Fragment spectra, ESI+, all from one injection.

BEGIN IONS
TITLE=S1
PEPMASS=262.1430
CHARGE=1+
120.081 100 C8H10N+
166.086 71 C9H12NO2+ loss of C6H8O
69.070 35 C5H9+
97.065 7 C6H9O+
216.138 7 C14H18NO+ loss of CH2O2
214.217 6
120.058 6
262.144 5 precursor
END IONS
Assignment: Likely formula C15H19NO3 ([M+H]+, ion C15H20NO3+). Retention 3.0 min.

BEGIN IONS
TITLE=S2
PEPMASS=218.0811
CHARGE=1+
218.081 100 precursor
75.044 45 C3H7O2+
144.044 44 C9H6NO+ loss of C3H6O2
158.060 6 C10H8NO+ loss of C2H4O2
190.086 5 C11H12NO2+ loss of CO
87.044 4 C4H7O2+
200.113 3
194.094 3
86.096 3
103.039 2 C4H7O3+
END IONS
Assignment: Ion formula C12H12NO3+; adduct and structure open. Retention 3.0 min.

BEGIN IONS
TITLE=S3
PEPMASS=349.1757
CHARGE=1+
285.123 100 C16H17N2O3+ loss of C2H8O2
257.129 52 C15H17N2O2+ loss of C3H8O3
317.150 31 C17H21N2O4+ loss of CH4O
135.080 27 C9H11O+
121.032 25
243.113 12 C14H15N2O2+
286.125 9
302.126 5
229.134 4 C14H17N2O+
END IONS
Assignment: Likely formula C18H24N2O5 ([M+H]+, ion C18H25N2O5+). Retention 2.9 min.

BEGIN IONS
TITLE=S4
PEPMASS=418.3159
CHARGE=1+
70.065 100 C4H8N+
418.316 60 precursor
116.071 37 C5H10NO2+
400.306 16 C22H42NO5+ loss of H2O
168.138 14 C10H18NO+
97.065 11 C6H9O+
120.081 10 C8H10N+
119.049 9 C8H7O+
86.096 6 C5H12N+
196.133 5 C11H18NO2+
END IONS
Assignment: Ion formula probably C22H44NO6+. Retention 3.1 min.

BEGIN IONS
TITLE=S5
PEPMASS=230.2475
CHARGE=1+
230.248 100 precursor
83.086 67 C6H11+
58.066 43 C3H8N+
97.101 22 C7H13+
57.070 16 C4H9+
69.070 15 C5H9+
55.055 15 C4H7+
75.044 8
148.087 8
81.070 7 C6H9+
END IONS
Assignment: Ion formula C14H32NO+; adduct and structure open. Retention 3.7 min.

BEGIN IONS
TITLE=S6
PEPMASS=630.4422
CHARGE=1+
131.070 100 C6H11O3+
59.050 91 C3H7O+
103.075 15 C5H11O2+
117.091 9 C6H13O2+
189.112 5 C9H17O4+
447.347 4
END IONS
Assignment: Likely formula C30H60O12 ([M+NH4]+, ion C30H64NO12+). Retention 3.7 min.
Ranked candidates for C30H60O12 [M+NH4]+: CC(O)COC(C)COC(C)COC(C)COC(C)COC(C)COC(C)COC(C)COC(C)COC(C)C(=O)O (in silico), p=11% | CC(O)COC(C)COC(C)COC(C)COC(C)COC(C)COC(C)COC(C)COC(C)COCCC(=O)O, p=4% | something else, p=85%

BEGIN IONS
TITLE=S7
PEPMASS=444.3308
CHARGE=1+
70.065 100 C4H8N+
444.332 61 precursor
116.071 39 C5H10NO2+
133.065 11 C9H9O+
END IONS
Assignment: Ion formula probably C24H46NO6+. Another ion of the same compound would help confirm this. Retention 3.5 min.

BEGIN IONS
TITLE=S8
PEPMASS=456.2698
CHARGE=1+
86.097 100 C5H12N+
131.070 35 C6H11O3+
59.050 27 C3H7O+
261.144 25 C11H21N2O5+
168.138 25 C10H18NO+
97.065 17 C6H9O+
196.133 17 C11H18NO2+
182.154 16 C11H20NO+
72.081 16 C4H10N+
148.060 16 C5H10NO4+
END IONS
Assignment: Likely formula C22H37N3O7 ([M+H]+, ion C22H38N3O7+). Retention 2.9 min.

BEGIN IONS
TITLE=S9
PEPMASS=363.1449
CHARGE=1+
169.076 100 C11H9N2+
226.098 42 C13H12N3O+
198.103 21 C12H12N3+
181.076 15 C12H9N2+
170.083 10
171.092 9 C11H11N2+
107.049 8 C7H7O+
225.089 7
183.092 6 C12H11N2+
332.139 5
END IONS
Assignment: Ion formula C20H19N4O3+; adduct and structure open. Retention 3.1 min.

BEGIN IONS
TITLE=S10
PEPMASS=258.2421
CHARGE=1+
258.242 100 precursor
212.237 18 C14H30N+ loss of CH2O2
58.066 14 C3H8N+
90.055 11 C3H8NO2+
57.070 8 C4H9+
109.101 6 C8H13+
71.086 5 C5H11+
95.085 5 C7H11+
198.221 5 C13H28N+ loss of C2H4O2
81.070 4 C6H9+
END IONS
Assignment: Likely formula C15H31NO2 ([M+H]+, ion C15H32NO2+). Retention 3.6 min.
Ranked candidates for C15H31NO2 [M+H]+: N-Dodecylsarcosinate, CCCCCCCCCCCCN(C)CC(=O)O, p=32% | something else, p=68%

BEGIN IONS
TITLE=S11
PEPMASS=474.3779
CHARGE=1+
474.379 100 precursor
456.368 17 C26H50NO5+ loss of H2O
58.066 8 C3H8N+
95.086 7 C7H11+
81.070 5 C6H9+
67.055 4 C5H7+
60.081 4 C3H10N+
87.044 3 C4H7O2+
109.101 3 C8H13+
69.070 3 C5H9+
END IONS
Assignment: Ion formula probably C26H52NO6+. Retention 3.4 min.

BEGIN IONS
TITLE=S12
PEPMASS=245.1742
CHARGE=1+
163.148 100 C12H19+ loss of CH6O4
245.175 89 precursor
81.070 53 C6H9+
198.222 52
181.159 49 C12H21O+ loss of CH2O2 + H2O
83.086 47 C6H11+
107.085 41 C8H11+
173.132 41 C13H17+ loss of H8O4
95.086 37 C7H11+
97.101 32 C7H13+
END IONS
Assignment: Putatively Brassylic acid (C13H24O4, [M+H]+): O=C(O)CCCCCCCCCCCC(=O)O Shorthand FA 13:1;O2. The spectrum does not place double bonds or branches. Compound class: Lipids and lipid-like molecules > Fatty Acyls. Retention 3.4 min.

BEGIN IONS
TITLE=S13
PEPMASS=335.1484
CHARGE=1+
235.097 100 C13H15O4+
275.128 44 C16H19O4+ loss of C2H4O2
249.112 33 C14H17O4+ loss of C4H6O2
207.102 32 C12H15O3+
192.078 30 C11H12O3+•
217.086 28 C13H13O3+
175.075 28 C11H11O2+
243.101 26 C15H15O3+ loss of C3H8O3
335.148 26 precursor
317.138 22 C18H21O5+ loss of H2O
END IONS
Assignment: Ion formula C18H23O6+; adduct and structure open. Retention 2.9 min.

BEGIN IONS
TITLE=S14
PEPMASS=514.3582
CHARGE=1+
131.070 100 C6H11O3+
59.050 80 C3H7O+
103.075 16 C5H11O2+
117.091 8 C6H13O2+
189.112 5 C9H17O4+
END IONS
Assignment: Likely formula C24H48O10 ([M+NH4]+, ion C24H52NO10+). Retention 3.3 min.
Ranked candidates for C24H48O10 [M+NH4]+: CC(O)COC(C)COC(C)COC(C)COC(C)COC(C)COC(C)COC(C)C(=O)O (in silico), p=16% | CC(O)COC(C)COC(C)COC(C)C(=O)OC(C)COC(C)COC(C)COC(C)CO, p=8% | CC(O)COC(C)COC(C)COC(C)COC(C)COC(C)COC(C)COCCC(=O)O, p=4% | something else, p=72%

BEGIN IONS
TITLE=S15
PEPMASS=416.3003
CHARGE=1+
70.065 100 C4H8N+
416.301 62 precursor
116.071 34 C5H10NO2+
89.060 5
370.295 4 C21H40NO4+ loss of CH2O2
88.039 4 C3H6NO2+
END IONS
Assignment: Likely formula C22H41NO6 ([M+H]+, ion C22H42NO6+). Retention 3.2 min.

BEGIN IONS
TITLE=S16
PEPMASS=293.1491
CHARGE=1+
149.060 100 C9H9O2+
247.144 80 C14H19N2O2+ loss of CH2O2
121.065 60 C8H9O+
86.096 55 C5H12N+
95.086 54 C7H11+
122.096 45 C8H12N+
81.070 43 C6H9+
109.101 37 C8H13+
148.076 36 C9H10NO+
69.070 36 C5H9+
END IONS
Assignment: Ion formula probably C15H21N2O4+. Retention 3.3 min.

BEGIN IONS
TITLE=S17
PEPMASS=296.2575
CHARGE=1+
62.060 100 C2H8NO+
133.065 41 C9H9O+
296.260 18 precursor
95.085 17 C7H11+
81.070 15 C6H9+
67.055 10 C5H7+
232.928 9
109.101 9 C8H13+
93.070 7 C7H9+
91.054 7 C7H7+
END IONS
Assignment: Fragments are those of a N-acylethanolamine. Mass fits NAE 16:2, C18H33NO2, as [M+H]+. Retention 3.6 min.

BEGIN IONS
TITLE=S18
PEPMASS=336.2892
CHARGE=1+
336.288 100 precursor
121.101 29 C9H13+
60.045 28
95.085 27 C7H11+
83.049 26 C5H7O+
81.070 23 C6H9+
109.101 22 C8H13+
69.070 19 C5H9+
278.248 16 C18H32NO+ loss of C3H6O
67.054 15 C5H7+
END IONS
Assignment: Ion formula C21H38NO2+; adduct and structure open. Retention 3.8 min.

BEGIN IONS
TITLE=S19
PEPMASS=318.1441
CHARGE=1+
318.145 100 precursor
272.139 17 C15H18N3O2+ loss of CH2O2
257.152 15 C15H19N3O+•
300.133 13 C16H18N3O3+ loss of H2O
301.141 13 C16H19N3O3+•
254.129 12 C15H16N3O+ loss of CH2O2 + H2O
270.136 12
114.128 10
255.113 9 C15H15N2O2+ loss of CH5NO2
164.070 7 C9H10NO2+
END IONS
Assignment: Likely formula C16H19N3O4 ([M+H]+, ion C16H20N3O4+). Retention 3.0 min.

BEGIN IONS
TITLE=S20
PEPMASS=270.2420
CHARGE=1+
69.070 100 C5H9+
97.101 90 C7H13+
217.195 88 C16H25+ loss of 2 H2O + NH3
95.085 83 C7H11+
81.070 77 C6H9+
83.086 76 C6H11+
224.091 60
235.206 58 C16H27O+ loss of H2O + NH3
109.101 53 C8H13+
133.101 52 C10H13+
END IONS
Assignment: Ion formula C16H32NO2+; adduct and structure open. Retention 3.0 min.

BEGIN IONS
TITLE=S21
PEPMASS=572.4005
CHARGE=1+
131.070 100 C6H11O3+
59.050 86 C3H7O+
103.075 14 C5H11O2+
117.091 8 C6H13O2+
189.112 4 C9H17O4+
END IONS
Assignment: Likely formula C27H54O11 ([M+NH4]+, ion C27H58NO11+). Retention 3.5 min.
Ranked candidates for C27H54O11 [M+NH4]+: CC(O)COC(C)COC(C)COC(C)COC(C)COC(C)COC(C)COC(C)COC(C)C(=O)O (in silico), p=10% | CC(O)COC(C)COC(C)COC(C)C(=O)OC(C)COC(C)COC(C)COC(C)COC(C)CO, p=8% | CC(O)COC(C)COC(C)COC(C)COC(C)COC(C)COC(C)COC(C)COCCC(=O)O, p=7% | something else, p=75%

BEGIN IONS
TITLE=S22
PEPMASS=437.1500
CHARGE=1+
207.092 100 C14H11N2+
235.098 78 C14H11N4+ (*Cc1ccc(-c2ccccc2-c2nn[nH]n2)cc1)
190.065 29 C14H8N+
180.081 29 C13H10N+
206.084 15 C14H10N2+•
203.058 10 C8H12ClN2O2+ (*n1c(CCCC)nc(Cl)c1C(=O)O)
208.095 7
178.078 6
153.070 6 C12H9+
191.072 5
END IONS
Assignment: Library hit: Losartan carboxylic acid; C22H21ClN6O2; [M+H]+; CCCCc1nc(Cl)c(C(=O)O)n1Cc1ccc(-c2ccccc2-c2nn[nH]n2)cc1. (Benzenoids > Benzene and substituted derivatives). Retention 3.4 min.

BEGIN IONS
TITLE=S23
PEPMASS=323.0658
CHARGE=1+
323.066 100 precursor
295.071 98 C16H11N2O4+ loss of CO
205.076 24 C14H9N2+
116.071 24
249.065 20 C15H9N2O2+ loss of C2H2O3
69.070 18
86.096 11
259.085 10
181.061 10
70.066 9
END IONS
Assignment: Likely formula C17H10N2O5 ([M+H]+, ion C17H11N2O5+). Retention 2.9 min.
Ranked candidates for C17H10N2O5 [M+H]+: O=C(O)c1cc2c([nH]c3ccccc32)c(-c2ccc(C(=O)O)o2)n1 (in silico), p=11% | O=C(O)c1cc2[nH]c3ccccc3c2c(-c2ccc(C(=O)O)o2)n1, p=4% | something else, p=85%

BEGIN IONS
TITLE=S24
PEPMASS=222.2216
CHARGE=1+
123.117 100 C9H15+ loss of C6H13N
149.133 55 C11H17+ loss of C4H11N
205.195 48 C15H25+ loss of NH3
135.117 24 C10H15+ loss of C5H13N
109.101 23 C8H13+
95.086 13 C7H11+
222.222 10 precursor
81.070 9 C6H9+
97.101 8 C7H13+
107.086 5 C8H11+
END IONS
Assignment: Ion formula C15H28N+; adduct and structure open. Retention 3.0 min.

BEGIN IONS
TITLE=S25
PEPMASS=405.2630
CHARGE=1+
115.039 100 C5H7O3+
273.221 94 C19H29O+
255.211 91 C19H27+
161.133 41 C12H17+
118.086 28
147.117 25 C11H15+
107.085 17 C8H11+
159.117 14 C12H15+
145.101 12 C11H13+
81.070 10 C6H9+
END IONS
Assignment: Likely formula C24H36O5 ([M+H]+, ion C24H37O5+). Class: Steroids and steroid derivatives. Retention 3.6 min.

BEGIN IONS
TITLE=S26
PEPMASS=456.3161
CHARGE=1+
131.070 100 C6H11O3+
59.050 72 C3H7O+
103.075 16 C5H11O2+
117.091 8 C6H13O2+
86.096 8
97.065 7 C6H9O+
189.112 4 C9H17O4+
END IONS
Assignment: Likely formula C21H42O9 ([M+NH4]+, ion C21H46NO9+). Class: Organooxygen compounds. Retention 3.0 min.
Ranked candidates for C21H42O9 [M+NH4]+: CC(O)COC(C)COC(C)COC(C)COC(C)COC(C)COC(C)C(=O)O (in silico), p=15% | CC(O)COC(C)COC(C)COC(C)COC(C)COC(C)COCCC(=O)O, p=5% | something else, p=80%

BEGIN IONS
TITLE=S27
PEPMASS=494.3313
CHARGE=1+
314.268 100 C18H36NO3+
226.253 89 C15H32N+
332.279 52 C18H38NO4+
118.050 19 C4H8NO3+
106.050 15 C3H8NO3+
315.272 10
83.086 7 C6H11+
69.070 6 C5H9+
227.256 5
97.101 5 C7H13+
END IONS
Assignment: Likely formula C24H47NO9 ([M+H]+, ion C24H48NO9+). Class: Fatty Acyls. Retention 3.8 min.

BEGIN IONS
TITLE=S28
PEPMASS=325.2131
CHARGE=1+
116.071 100 C5H10NO2+
86.097 60 C5H12N+
70.065 41 C4H8N+
166.123 36 C10H16NO+
182.154 33 C11H20NO+
97.065 17 C6H9O+
194.118 16 C11H16NO2+
156.011 9
69.070 9 C5H9+
210.149 9 C12H20NO2+
END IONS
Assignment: Likely formula C17H28N2O4 ([M+H]+, ion C17H29N2O4+). Class: Carboxylic acids and derivatives. Retention 2.9 min.

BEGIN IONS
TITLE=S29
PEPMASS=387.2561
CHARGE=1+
147.080 100 C10H11O+
105.070 64 C8H9+
173.096 62 C12H13O+
121.065 49 C8H9O+
95.086 23 C7H11+
89.060 18
235.170 16
161.096 12 C11H13O+
369.243 12
209.153 12
END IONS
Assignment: C22H32FN4O+ fits the precursor and fragments; [M+H]+ of C22H31FN4O. Structure not assigned. Retention 3.5 min.

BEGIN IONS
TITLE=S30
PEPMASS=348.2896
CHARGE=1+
257.226 100 C19H29+ loss of C3H9NO2
348.288 96 precursor
236.126 60
121.101 33 C9H13+
331.263 29 C22H35O2+ loss of NH3
154.084 29
313.252 24 C22H33O+ loss of H2O + NH3
81.070 24 C6H9+
163.148 23 C12H19+
149.133 22 C11H17+
END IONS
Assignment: Ion formula C22H38NO2+; adduct and structure open. Class: Steroids and steroid derivatives. Retention 3.2 min.

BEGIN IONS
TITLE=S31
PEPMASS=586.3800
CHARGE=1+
131.070 100 C6H11O3+
59.050 87 C3H7O+
103.075 19 C5H11O2+
117.091 10 C6H13O2+
189.112 6 C9H17O4+
115.075 5 C6H11O2+
END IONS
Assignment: Likely formula C27H52O12 ([M+NH4]+, ion C27H56NO12+). Retention 3.5 min.

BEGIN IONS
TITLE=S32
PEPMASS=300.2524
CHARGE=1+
100.112 100 C6H14N+
114.128 24 C7H16N+
186.149 20 C10H20NO2+
97.065 12 C6H9O+
154.123 6 C9H16NO+
159.092 5
END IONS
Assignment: Ion formula C17H34NO3+; adduct and structure open. Retention 3.1 min.

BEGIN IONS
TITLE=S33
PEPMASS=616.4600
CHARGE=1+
59.050 100 C3H7O+
304.284 50 C17H38NO3+
117.091 38 C6H13O2+
175.133 17 C9H19O3+
305.287 13
256.264 10 C16H34NO+
57.034 9 C3H5O+
115.075 7 C6H11O2+
233.175 6 C12H25O4+
END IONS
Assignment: Ion formula C30H66NO11+; adduct and structure open. Class: Organooxygen compounds. Retention 3.7 min.

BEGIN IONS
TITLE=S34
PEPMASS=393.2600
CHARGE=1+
393.261 100 precursor
333.240 12 C19H34NaO3+ loss of C2H4O2
149.023 5
150.027 4
306.239 3
81.070 2 C6H9+
107.086 2 C8H11+
279.156 1 C14H24NaO4+
253.141 1 C12H22NaO4+
67.055 1 C5H7+
END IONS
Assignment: Likely formula C21H38O5 ([M+Na]+, ion C21H38NaO5+). Retention 3.6 min.
Ranked candidates for C21H38O5 [M+Na]+: 1,4r-diacetoxy-2r-hydroxy-n-heptadeca-16-ene, C=CCCCCCCCCCCCC(CC(O)COC(C)=O)OC(C)=O, p=5% | [(2R,4R)-2-acetyloxy-1-hydroxyheptadec-16-en-4-yl] acetate, C=CCCCCCCCCCCCC(CC(CO)OC(C)=O)OC(C)=O, p=3% | something else, p=92%

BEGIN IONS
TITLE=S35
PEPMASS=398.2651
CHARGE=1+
86.097 100 C5H12N+
97.065 89 C6H9O+
182.154 44 C11H20NO+
168.138 33 C10H18NO+
104.107 27 C5H14NO+
210.148 26 C12H20NO2+
89.060 23
59.050 21 C3H7O+
189.124 19 C8H17N2O3+
72.081 18 C4H10N+
END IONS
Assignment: Likely formula C20H35N3O5 ([M+H]+, ion C20H36N3O5+). Retention 3.1 min.

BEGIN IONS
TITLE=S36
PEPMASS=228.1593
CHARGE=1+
86.096 100 C5H12N+
69.070 84 C5H9+
97.065 61 C6H9O+
132.102 45 C6H14NO2+ loss of C6H8O
182.154 14 C11H20NO+ loss of CH2O2
55.018 12
228.159 5 precursor
END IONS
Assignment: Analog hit: Leu-C7:0 | CCCCCCC(=O)NC(CC(C)C)C(=O)O | [M+H]+ | delta -16.0313 | -CH4. Formula C12H21NO3, [M+H]+. The scaffold is a hypothesis. Retention 3.0 min.

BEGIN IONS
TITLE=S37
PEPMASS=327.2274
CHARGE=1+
86.096 100 C5H12N+
168.138 92 C10H18NO+
72.081 66 C4H10N+
196.133 30 C11H18NO2+
182.154 24 C11H20NO+
89.060 18
112.076 15 C6H10NO+
69.070 12 C5H9+
133.086 9
132.102 9 C6H14NO2+
END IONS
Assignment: Likely formula C17H30N2O4 ([M+H]+, ion C17H31N2O4+). Class: Carboxylic acids and derivatives. Retention 3.1 min.

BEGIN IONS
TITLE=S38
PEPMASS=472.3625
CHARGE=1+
472.363 100 precursor
454.353 16 C26H48NO5+ loss of H2O
58.066 10 C3H8N+
81.070 7 C6H9+
95.085 6 C7H11+
67.055 6 C5H7+
86.096 5 C5H12N+
60.081 5 C3H10N+
93.070 4 C7H9+
144.102 3 C7H14NO2+
END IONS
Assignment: Ion formula probably C26H50NO6+. Another ion of the same compound would help confirm this. Retention 3.3 min.

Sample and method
Source given for the study: environmental samples
Acquired on: Q Exactive
Preparation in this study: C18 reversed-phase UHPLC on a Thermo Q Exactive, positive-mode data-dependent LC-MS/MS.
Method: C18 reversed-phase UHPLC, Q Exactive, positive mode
Data set: EMP 500 Metabolomics
Repository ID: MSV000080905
